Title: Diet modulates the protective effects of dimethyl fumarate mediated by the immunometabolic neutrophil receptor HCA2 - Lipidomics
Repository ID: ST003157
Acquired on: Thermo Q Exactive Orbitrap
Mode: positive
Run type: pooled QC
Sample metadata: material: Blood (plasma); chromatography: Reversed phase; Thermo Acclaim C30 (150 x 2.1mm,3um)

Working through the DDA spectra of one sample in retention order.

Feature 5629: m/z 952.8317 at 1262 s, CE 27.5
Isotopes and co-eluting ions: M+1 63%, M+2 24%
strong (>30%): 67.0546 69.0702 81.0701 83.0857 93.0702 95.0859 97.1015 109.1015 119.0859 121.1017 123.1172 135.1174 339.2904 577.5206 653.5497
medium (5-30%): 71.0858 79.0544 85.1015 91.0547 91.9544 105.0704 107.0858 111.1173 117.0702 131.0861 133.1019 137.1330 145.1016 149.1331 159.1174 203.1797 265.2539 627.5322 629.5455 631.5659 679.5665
triacylglycerol; TG 58:6; C61H106O6; [M+NH4]+.
Annotated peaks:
679.5665 C45H75O4+
653.5497 C43H73O4+
631.5659 C41H75O4+
627.5322 C41H71O4+
577.5206 C37H69O4+
339.2904 C21H39O3+
265.2539 C18H33O+
203.1797 C15H23+
159.1174 C12H15+
149.1331 C11H17+
145.1016 C11H13+
137.1330 C10H17+
135.1174 C10H15+
133.1019 C10H13+
131.0861 C10H11+
123.1172 C9H15+
121.1017 C9H13+
119.0859 C9H11+
117.0702 C9H9+
111.1173 C8H15+
109.1015 C8H13+
107.0858 C8H11+
105.0704 C8H9+
97.1015 C7H13+
95.0859 C7H11+
93.0702 C7H9+
91.0547 C7H7+
85.1015 C6H13+
83.0857 C6H11+
81.0701 C6H9+
79.0544 C6H7+
71.0858 C5H11+
69.0702 C5H9+
67.0546 C5H7+

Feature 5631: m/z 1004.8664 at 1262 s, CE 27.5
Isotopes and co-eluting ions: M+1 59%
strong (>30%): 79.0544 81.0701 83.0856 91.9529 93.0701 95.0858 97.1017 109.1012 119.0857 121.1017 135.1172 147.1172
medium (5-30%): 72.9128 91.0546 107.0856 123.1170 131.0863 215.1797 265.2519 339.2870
Best ion formula, uncertain: C65H114NO6+.
Annotated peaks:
265.2519 C18H33O+
215.1797 C16H23+
147.1172 C11H15+
135.1172 C10H15+
131.0863 C10H11+
123.1170 C9H15+
121.1017 C9H13+
119.0857 C9H11+
109.1012 C8H13+
107.0856 C8H11+
97.1017 C7H13+
95.0858 C7H11+
93.0701 C7H9+
91.0546 C7H7+
83.0856 C6H11+
81.0701 C6H9+
79.0544 C6H7+

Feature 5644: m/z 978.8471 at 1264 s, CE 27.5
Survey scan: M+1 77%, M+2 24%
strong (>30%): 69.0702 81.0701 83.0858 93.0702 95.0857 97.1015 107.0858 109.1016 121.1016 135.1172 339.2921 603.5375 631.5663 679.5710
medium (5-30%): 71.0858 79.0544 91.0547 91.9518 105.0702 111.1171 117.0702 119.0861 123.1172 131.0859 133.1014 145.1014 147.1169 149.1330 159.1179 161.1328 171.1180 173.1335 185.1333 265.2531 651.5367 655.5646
Lipid: TG 60:7 (C63H108O6, [M+NH4]+).
Annotated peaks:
679.5710 C45H75O4+
655.5646 C43H75O4+
651.5367 C43H71O4+
631.5663 C41H75O4+
603.5375 C39H71O4+
339.2921 C21H39O3+
265.2531 C18H33O+
185.1333 C14H17+
173.1335 C13H17+
171.1180 C13H15+
161.1328 C12H17+
159.1179 C12H15+
149.1330 C11H17+
147.1169 C11H15+
145.1014 C11H13+
135.1172 C10H15+
133.1014 C10H13+
131.0859 C10H11+
123.1172 C9H15+
121.1016 C9H13+
119.0861 C9H11+
117.0702 C9H9+
111.1171 C8H15+
109.1016 C8H13+
107.0858 C8H11+
105.0702 C8H9+
97.1015 C7H13+
95.0857 C7H11+
93.0702 C7H9+
91.0547 C7H7+
83.0858 C6H11+
81.0701 C6H9+
79.0544 C6H7+
71.0858 C5H11+
69.0702 C5H9+

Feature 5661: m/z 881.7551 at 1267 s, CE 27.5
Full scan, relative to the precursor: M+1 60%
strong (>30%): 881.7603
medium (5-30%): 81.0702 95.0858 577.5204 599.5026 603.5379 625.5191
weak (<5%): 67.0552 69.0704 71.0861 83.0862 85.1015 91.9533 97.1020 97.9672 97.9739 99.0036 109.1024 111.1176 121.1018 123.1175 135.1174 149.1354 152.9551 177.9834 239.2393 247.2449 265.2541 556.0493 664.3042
C55H102NaO6+; most likely C55H102O6 as [M+Na]+. No structure assigned. Class: Glycerolipids. Confidence 0.93.
Annotated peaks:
881.7603 C55H102NaO6+ precursor
625.5191 C39H70NaO4+
265.2541 C18H33O+
239.2393 C16H31O+
135.1174 C10H15+
123.1175 C9H15+
121.1018 C9H13+
111.1176 C8H15+
109.1024 C8H13+
97.1020 C7H13+
95.0858 C7H11+
85.1015 C6H13+
83.0862 C6H11+
81.0702 C6H9+
71.0861 C5H11+
69.0704 C5H9+
67.0552 C5H7+

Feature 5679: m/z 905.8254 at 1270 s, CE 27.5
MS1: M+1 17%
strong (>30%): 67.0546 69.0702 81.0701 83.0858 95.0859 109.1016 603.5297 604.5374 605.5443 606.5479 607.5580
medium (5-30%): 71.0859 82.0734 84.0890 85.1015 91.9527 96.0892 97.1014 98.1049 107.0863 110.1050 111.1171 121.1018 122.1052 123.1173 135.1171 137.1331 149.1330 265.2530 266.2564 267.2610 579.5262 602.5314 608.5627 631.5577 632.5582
The ion is C56H109N2O6+. This ion alone may not settle the call. Confidence 0.95.
Annotated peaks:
632.5582 C40H74NO4+
631.5577 C40H73NO4+•
608.5627 C38H74NO4+
606.5479 C38H72NO4+
605.5443 C34H73N2O6+
603.5297 C34H71N2O6+
265.2530 C18H33O+
149.1330 C11H17+
137.1331 C10H17+
135.1171 C10H15+
123.1173 C9H15+
121.1018 C9H13+
111.1171 C8H15+
109.1016 C8H13+
107.0863 C8H11+
97.1014 C7H13+
95.0859 C7H11+
85.1015 C6H13+
83.0858 C6H11+
81.0701 C6H9+
71.0859 C5H11+
69.0702 C5H9+
67.0546 C5H7+
